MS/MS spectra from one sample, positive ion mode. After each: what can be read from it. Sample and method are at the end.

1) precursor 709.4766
add_peak(134.9818, 100) [CH5NaO4P+] add_peak(597.4849, 58)
add_peak(598.4889, 30) add_peak(95.0862, 20) [C7H11+]
add_peak(81.0713, 12) add_peak(575.5042, 12)
add_peak(109.1026, 7) add_peak(599.5081, 7)
add_peak(83.0870, 7) add_peak(576.5171, 6)
add_peak(85.1026, 5) add_peak(669.4516, 5)
add_peak(227.2041, 5) add_peak(453.2490, 5)
add_peak(93.0713, 4) add_peak(123.1180, 4)
add_peak(121.1026, 3) add_peak(269.2509, 2)
add_peak(117.0920, 2) add_peak(255.2346, 2)
add_peak(79.0555, 2) add_peak(283.2666, 2)
add_peak(239.2396, 2) add_peak(135.1183, 2)
add_peak(577.5184, 2) add_peak(228.2077, 2)
add_peak(670.4556, 1) add_peak(80.0556, 1)
add_peak(107.0865, 1) add_peak(97.1025, 1)
add_peak(89.0613, 1) add_peak(149.1331, 1)
add_peak(173.1543, 1) add_peak(116.0053, 1)
Result: C38H71NaO8P+; most likely C38H71O8P as [M+Na]+. No structure assigned. Estimated probability 0.95. RT 433 s.
Candidates for C38H71O8P [M+Na]+, with the chance of each: CCCCCC=CCC=CCCCCCCCC(=O)OC(COC(=O)CCCCCCCCCCCCCCC)COP(=O)(O)OC 0.30; CCCCCC=CCC=CCCCCCCCC(=O)OCC(COP(=O)(O)OC)OC(=O)CCCCCCCCCCCCCCC (in silico) 0.05; CCCCCCC=CCC=CCCCCCCCC(=O)OC(COC(=O)CCCCCCCCCCCCCC)COP(=O)(O)OC 0.04; CCCCCC=CCC=CCCCCCCCCCC(=O)OC(COC(=O)CCCCCCCCCCCCC)COP(=O)(O)OC 0.03; something else 0.58

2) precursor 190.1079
add_peak(87.0446, 100) [C4H7O2+] add_peak(130.0864, 38) [C6H12NO2+]
add_peak(149.0822, 31) add_peak(190.1082, 25) [precursor]
add_peak(148.0888, 8) add_peak(110.0716, 7)
add_peak(124.0871, 7) add_peak(88.0489, 5)
add_peak(107.0619, 5) add_peak(108.0572, 5)
add_peak(122.0730, 5) add_peak(101.0613, 4)
add_peak(173.0845, 4) add_peak(116.0721, 4)
add_peak(151.0997, 4) add_peak(111.0807, 4)
add_peak(167.0089, 4) add_peak(150.0903, 3)
add_peak(80.0508, 3) add_peak(163.0998, 3)
add_peak(109.0774, 3) add_peak(150.1047, 3)
add_peak(175.1002, 3) add_peak(131.0907, 3)
add_peak(88.0765, 2) add_peak(95.0617, 2)
add_peak(136.0883, 1) add_peak(172.0991, 1)
add_peak(108.9059, 1) add_peak(120.9884, 1)
add_peak(90.9779, 1) add_peak(133.0769, 1)
add_peak(81.0458, 1) add_peak(134.0733, 1)
add_peak(125.9814, 1) add_peak(121.9674, 1)
Result: Ion formula C8H16NO4+; adduct and structure open. Estimated probability 0.91. RT 442 s.

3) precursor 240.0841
add_peak(172.0968, 100) [C8H14NO3+] add_peak(87.0446, 67) [C4H7O2+]
add_peak(158.0813, 24) [C7H12NO3+] add_peak(173.1002, 11)
add_peak(240.0843, 7) [precursor] add_peak(86.0614, 4)
add_peak(88.0480, 4) add_peak(172.0764, 3)
add_peak(159.0863, 2)
Result: C9H15NNaO5+; most likely C9H15NO5 as [M+Na]+. No structure assigned. This ion alone may not settle the call. Estimated probability 0.92. RT 447 s.

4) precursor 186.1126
add_peak(101.0602, 100) [C5H9O2+] add_peak(87.0446, 87) [C4H7O2+]
add_peak(186.1125, 49) [precursor] add_peak(102.0635, 7)
add_peak(88.0479, 4) add_peak(100.0762, 4) [C5H10NO+]
add_peak(126.0914, 2) add_peak(165.0082, 2)
add_peak(119.9755, 2) add_peak(86.0606, 1)
add_peak(118.9675, 1) add_peak(112.0760, 1)
Result: Ion formula C9H16NO3+; adduct and structure open. Estimated probability 0.99. RT 437 s.

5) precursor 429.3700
add_peak(165.0910, 100) [C10H13O2+] add_peak(164.0832, 24) [C10H12O2+•]
add_peak(429.3725, 17) [precursor] add_peak(205.1222, 13) [C13H17O2+]
add_peak(163.1117, 10) [C11H15O+] add_peak(166.0942, 9)
add_peak(191.1064, 6) [C12H15O2+] add_peak(177.0910, 6) [C11H13O2+]
add_peak(149.0962, 5) [C10H13O+] add_peak(219.1378, 3)
add_peak(175.1116, 3) add_peak(136.0883, 3)
add_peak(137.0961, 3) add_peak(95.0860, 2)
add_peak(85.1018, 2) add_peak(201.1272, 2)
add_peak(109.1015, 2) add_peak(81.0704, 2)
add_peak(187.1118, 2) add_peak(90.9772, 2)
add_peak(233.1531, 2) add_peak(206.1253, 2)
add_peak(226.9514, 2) add_peak(158.9638, 2)
add_peak(83.0861, 1) add_peak(311.2937, 1)
add_peak(401.3417, 1) add_peak(121.0648, 1)
add_peak(177.1267, 1) add_peak(189.1276, 1)
add_peak(179.1076, 1) add_peak(159.1168, 1)
add_peak(289.2167, 1)
Result: Ion formula C29H49O2+; adduct and structure open. Estimated probability 0.98. RT 433 s.
Candidates for C29H48O2 [M+H]+, with the chance of each: Cc1c(C)c2c(c(C)c1O)CCC(C)(C=CCC(C)CCCC(C)CCCC(C)C)O2 0.26; something else 0.74

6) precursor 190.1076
add_peak(87.0446, 100) [C4H7O2+] add_peak(130.0864, 35) [C6H12NO2+]
add_peak(149.0822, 32) add_peak(190.1081, 21) [precursor]
add_peak(148.0887, 10) add_peak(110.0717, 9)
add_peak(88.0489, 5) add_peak(101.0603, 5) [C5H9O2+]
add_peak(150.0916, 5) add_peak(173.0844, 5)
add_peak(107.0620, 5) add_peak(124.0886, 5)
add_peak(111.0807, 4) [C7H11O+] add_peak(108.0572, 4)
add_peak(150.1049, 4) add_peak(122.0729, 4)
add_peak(116.0723, 4) add_peak(109.0777, 4)
add_peak(131.0913, 3) add_peak(151.0998, 3)
add_peak(80.0507, 3) add_peak(163.1003, 3)
add_peak(175.1006, 3) add_peak(149.0253, 3)
add_peak(112.0877, 2) add_peak(88.0765, 2)
add_peak(148.0967, 2) add_peak(134.0727, 2)
add_peak(136.0882, 1) add_peak(148.0758, 1)
add_peak(81.0461, 1) add_peak(121.9673, 1)
add_peak(174.1043, 1) add_peak(123.9655, 1)
add_peak(83.0616, 1)
Result: Ion formula C8H16NO4+; adduct and structure open. Estimated probability 0.91. RT 448 s.

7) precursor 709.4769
add_peak(134.9819, 100) [CH5NaO4P+] add_peak(597.4850, 81)
add_peak(598.4890, 36) add_peak(95.0861, 16) [C7H11+]
add_peak(81.0705, 15) [C6H9+] add_peak(575.5016, 15)
add_peak(599.5043, 10) [C37H68NaO4+] add_peak(85.1024, 8)
add_peak(109.1029, 8) add_peak(576.5203, 7)
add_peak(453.2443, 6) add_peak(93.0710, 6) [C7H9+]
add_peak(83.0865, 5) [C6H11+] add_peak(107.0870, 3)
add_peak(123.1180, 3) add_peak(97.1025, 3)
add_peak(117.0920, 3) add_peak(121.1023, 2)
add_peak(89.0608, 2) add_peak(133.1021, 2)
add_peak(137.1332, 2) add_peak(119.0868, 2)
add_peak(161.1336, 2) add_peak(102.0686, 2)
add_peak(445.2827, 2) add_peak(79.0554, 2)
add_peak(549.1794, 2) add_peak(124.0819, 2)
add_peak(345.4023, 2) add_peak(542.5471, 2)
add_peak(135.1176, 2) add_peak(109.0962, 1)
add_peak(138.1320, 1)
Result: C38H71NaO8P+; most likely C38H71O8P as [M+Na]+. No structure assigned. Estimated probability 0.96. RT 445 s.
Candidates for C38H71O8P [M+Na]+, with the chance of each: CCCCCC=CCC=CCCCCCCCC(=O)OC(COC(=O)CCCCCCCCCCCCCCC)COP(=O)(O)OC 0.30; CCCCCC=CCC=CCCCCCCCC(=O)OCC(COP(=O)(O)OC)OC(=O)CCCCCCCCCCCCCCC (in silico) 0.05; CCCCCCC=CCC=CCCCCCCCC(=O)OC(COC(=O)CCCCCCCCCCCCCC)COP(=O)(O)OC 0.04; CCCCCC=CCC=CCCCCCCCCCC(=O)OC(COC(=O)CCCCCCCCCCCCC)COP(=O)(O)OC 0.03; something else 0.58

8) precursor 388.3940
add_peak(388.3936, 100) [precursor] add_peak(91.0547, 44) [C7H7+]
add_peak(296.3307, 23) [C20H42N+] add_peak(297.3340, 8)
add_peak(92.0582, 4) add_peak(155.0724, 3)
add_peak(296.2996, 1) add_peak(173.0825, 1)
add_peak(263.2413, 1) add_peak(274.9945, 1)
add_peak(81.0709, 1)
Result: N-Benzyldimethylstearyl ammonium, CCCCCCCCCCCCCCCCCC[N+](C)(C)Cc1ccccc1 or a close isomer (C27H50N, [M]+). Estimated probability 0.96. RT 445 s.
Candidates for C27H50N [M]+, with the chance of each: N-Benzyldimethylstearyl ammonium, CCCCCCCCCCCCCCCCCC[N+](C)(C)Cc1ccccc1 0.96; something else 0.04

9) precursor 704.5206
add_peak(575.5034, 100) [C37H67O4+] add_peak(576.5069, 49)
add_peak(95.0860, 33) [C7H11+] add_peak(81.0705, 30) [C6H9+]
add_peak(109.1016, 20) [C8H13+] add_peak(169.0264, 14) [C4H10O5P+]
add_peak(83.0862, 13) [C6H11+] add_peak(577.5135, 13)
add_peak(85.1018, 10) [C6H13+] add_peak(123.1172, 9) [C9H15+]
add_peak(93.0714, 8) add_peak(239.2402, 6)
add_peak(107.0871, 5) add_peak(97.1027, 5)
add_peak(121.1028, 4) add_peak(79.0555, 4)
add_peak(137.1344, 4) add_peak(133.1028, 4)
add_peak(161.1350, 4) add_peak(113.0013, 2)
add_peak(91.0554, 2) add_peak(263.2407, 2)
add_peak(576.4242, 2) add_peak(119.0869, 2)
add_peak(447.3517, 2) add_peak(135.1184, 2)
add_peak(175.1500, 2) add_peak(147.1185, 2)
add_peak(149.1342, 2) add_peak(111.1178, 2)
add_peak(82.0743, 1) add_peak(151.1495, 1)
add_peak(87.0453, 1) add_peak(313.2781, 1)
add_peak(407.2620, 1) add_peak(96.0902, 1)
Result: Ion formula C38H75NO8P+; adduct and structure open. Estimated probability 0.97. RT 441 s.

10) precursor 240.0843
add_peak(172.0968, 100) [C8H14NO3+] add_peak(87.0446, 64) [C4H7O2+]
add_peak(158.0812, 25) [C7H12NO3+] add_peak(173.1006, 12)
add_peak(240.0836, 6) [precursor] add_peak(86.0607, 4) [C4H8NO+]
add_peak(172.0763, 3) add_peak(88.0489, 3)
add_peak(159.0869, 2) add_peak(180.0649, 2)
Result: C9H15NNaO5+; most likely C9H15NO5 as [M+Na]+. No structure assigned. This ion alone may not settle the call. Estimated probability 0.92. RT 440 s.

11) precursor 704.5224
add_peak(575.5034, 100) [C37H67O4+] add_peak(576.5065, 48)
add_peak(81.0705, 26) [C6H9+] add_peak(95.0860, 25) [C7H11+]
add_peak(109.1016, 16) [C8H13+] add_peak(577.5114, 12)
add_peak(169.0260, 11) [C4H10O5P+] add_peak(83.0861, 10) [C6H11+]
add_peak(123.1185, 10) add_peak(85.1027, 9)
add_peak(93.0704, 6) [C7H9+] add_peak(97.1017, 6) [C7H13+]
add_peak(239.2407, 5) add_peak(79.0556, 4)
add_peak(121.1028, 4) add_peak(133.1027, 4)
add_peak(137.1341, 4) add_peak(135.1186, 4)
add_peak(263.2409, 4) add_peak(107.0871, 3)
add_peak(91.0556, 2) add_peak(163.1495, 2)
add_peak(313.2776, 2) add_peak(147.1180, 2)
add_peak(119.0866, 2) add_peak(113.0011, 2)
add_peak(447.3538, 2) add_peak(149.1342, 2)
add_peak(576.4216, 2) add_peak(161.1341, 1)
add_peak(117.0921, 1) add_peak(175.1503, 1)
add_peak(637.4843, 1) add_peak(105.0712, 1)
add_peak(347.2659, 1) add_peak(697.7368, 1)
Result: Ion formula C38H75NO8P+; adduct and structure open. Estimated probability 1.00. RT 435 s.

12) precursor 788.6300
add_peak(608.5612, 100) [C38H74NO4+] add_peak(262.2529, 57) [C18H32N+]
add_peak(280.2634, 54) [C18H34NO+] add_peak(609.5640, 50)
add_peak(626.5729, 27) [C38H76NO5+] add_peak(184.0734, 25) [C9H12O4+•]
add_peak(590.5498, 21) [C38H72NO3+] add_peak(298.2792, 17)
add_peak(627.5766, 15) add_peak(81.0713, 12)
add_peak(95.0862, 10) [C7H11+] add_peak(263.2617, 10)
add_peak(610.5701, 10) add_peak(245.2303, 9)
add_peak(119.0870, 9) add_peak(93.0714, 9)
add_peak(281.2710, 9) add_peak(591.5662, 9)
add_peak(83.0870, 9) add_peak(133.1029, 9)
add_peak(263.2394, 8) add_peak(328.3257, 8)
add_peak(121.1028, 7) add_peak(109.1025, 7)
add_peak(250.2569, 6) add_peak(91.0556, 6)
add_peak(299.2825, 5) add_peak(135.1177, 4) [C10H15+]
add_peak(97.1019, 4) add_peak(608.4677, 4)
add_peak(147.1182, 3) add_peak(107.0866, 3)
add_peak(105.0710, 3) add_peak(280.2356, 3)
add_peak(572.5490, 3) add_peak(79.0555, 3)
Result: C44H86NO10+; most likely C44H85NO10 as [M+H]+. No structure assigned. Estimated probability 0.98. RT 438 s.

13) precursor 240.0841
add_peak(172.0968, 100) [C8H14NO3+] add_peak(87.0446, 65) [C4H7O2+]
add_peak(158.0812, 25) [C7H12NO3+] add_peak(173.1006, 9)
add_peak(240.0844, 6) [precursor] add_peak(86.0606, 4) [C4H8NO+]
add_peak(88.0479, 3) add_peak(159.0865, 3)
Result: C9H15NNaO5+; most likely C9H15NO5 as [M+Na]+. No structure assigned. Likely class: Carboxylic acids and derivatives. This ion alone may not settle the call. Estimated probability 0.92. RT 435 s.

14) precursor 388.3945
add_peak(388.3937, 100) [precursor] add_peak(91.0548, 44) [C7H7+]
add_peak(296.3311, 25) [C20H42N+] add_peak(297.3351, 7)
add_peak(92.0582, 4) add_peak(155.0715, 2)
add_peak(296.3012, 1) add_peak(95.0866, 1)
add_peak(87.0450, 1) add_peak(357.9701, 1)
Result: N-Benzyldimethylstearyl ammonium, CCCCCCCCCCCCCCCCCC[N+](C)(C)Cc1ccccc1 or a close isomer (C27H50N, [M]+). Estimated probability 0.96. RT 432 s.
Candidates for C27H50N [M]+, with the chance of each: N-Benzyldimethylstearyl ammonium, CCCCCCCCCCCCCCCCCC[N+](C)(C)Cc1ccccc1 0.96; something else 0.04

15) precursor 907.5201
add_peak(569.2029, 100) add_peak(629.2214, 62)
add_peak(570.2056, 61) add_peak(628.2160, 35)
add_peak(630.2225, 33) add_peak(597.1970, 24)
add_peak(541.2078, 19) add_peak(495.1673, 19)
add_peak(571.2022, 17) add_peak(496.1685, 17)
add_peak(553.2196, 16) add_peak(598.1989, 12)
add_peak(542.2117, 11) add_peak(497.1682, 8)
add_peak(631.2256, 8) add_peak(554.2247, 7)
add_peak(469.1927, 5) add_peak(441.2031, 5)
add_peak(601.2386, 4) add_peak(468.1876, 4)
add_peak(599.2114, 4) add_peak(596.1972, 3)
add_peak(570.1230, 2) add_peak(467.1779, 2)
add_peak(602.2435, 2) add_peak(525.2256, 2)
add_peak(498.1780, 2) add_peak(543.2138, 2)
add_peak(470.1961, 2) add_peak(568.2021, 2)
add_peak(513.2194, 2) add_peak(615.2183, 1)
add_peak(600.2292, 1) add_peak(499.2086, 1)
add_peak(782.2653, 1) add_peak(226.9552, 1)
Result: Not annotated. RT 438 s.

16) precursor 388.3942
add_peak(388.3938, 100) [precursor] add_peak(91.0547, 41) [C7H7+]
add_peak(296.3311, 21) [C20H42N+] add_peak(297.3343, 6)
add_peak(92.0590, 4) add_peak(155.0723, 2)
add_peak(342.1769, 1) add_peak(184.8907, 1)
add_peak(109.1027, 1) add_peak(155.0605, 1)
Result: N-Benzyldimethylstearyl ammonium, CCCCCCCCCCCCCCCCCC[N+](C)(C)Cc1ccccc1 or a close isomer (C27H50N, [M]+). Likely class: Benzene and substituted derivatives. Estimated probability 0.96. RT 439 s.
Candidates for C27H50N [M]+, with the chance of each: N-Benzyldimethylstearyl ammonium, CCCCCCCCCCCCCCCCCC[N+](C)(C)Cc1ccccc1 0.96; something else 0.04

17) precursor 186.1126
add_peak(101.0602, 100) [C5H9O2+] add_peak(87.0446, 89) [C4H7O2+]
add_peak(186.1125, 51) [precursor] add_peak(102.0635, 6)
add_peak(100.0762, 5) [C5H10NO+] add_peak(88.0480, 5)
add_peak(119.9752, 2) add_peak(165.0085, 2)
add_peak(126.0914, 2) add_peak(86.0605, 1)
add_peak(88.0222, 1) add_peak(121.9666, 1)
add_peak(112.0761, 1) add_peak(128.0708, 1)
Result: Ion formula C9H16NO3+; adduct and structure open. Estimated probability 0.99. RT 443 s.

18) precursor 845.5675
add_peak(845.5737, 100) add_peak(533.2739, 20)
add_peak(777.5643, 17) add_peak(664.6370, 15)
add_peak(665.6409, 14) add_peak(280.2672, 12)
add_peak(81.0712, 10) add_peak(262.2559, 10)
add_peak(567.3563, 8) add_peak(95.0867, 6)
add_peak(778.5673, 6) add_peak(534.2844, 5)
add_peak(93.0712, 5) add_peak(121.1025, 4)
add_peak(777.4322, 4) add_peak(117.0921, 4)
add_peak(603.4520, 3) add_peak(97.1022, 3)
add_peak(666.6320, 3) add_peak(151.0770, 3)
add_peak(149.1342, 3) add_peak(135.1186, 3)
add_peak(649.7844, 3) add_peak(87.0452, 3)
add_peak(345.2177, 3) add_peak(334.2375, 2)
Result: No annotation. RT 442 s.

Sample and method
Sample origin: Zea mays
Instrument: Q-Exactive
Method: Q-Exactive LC-MS/MS
Health: infected
Study: 3D-Maize I
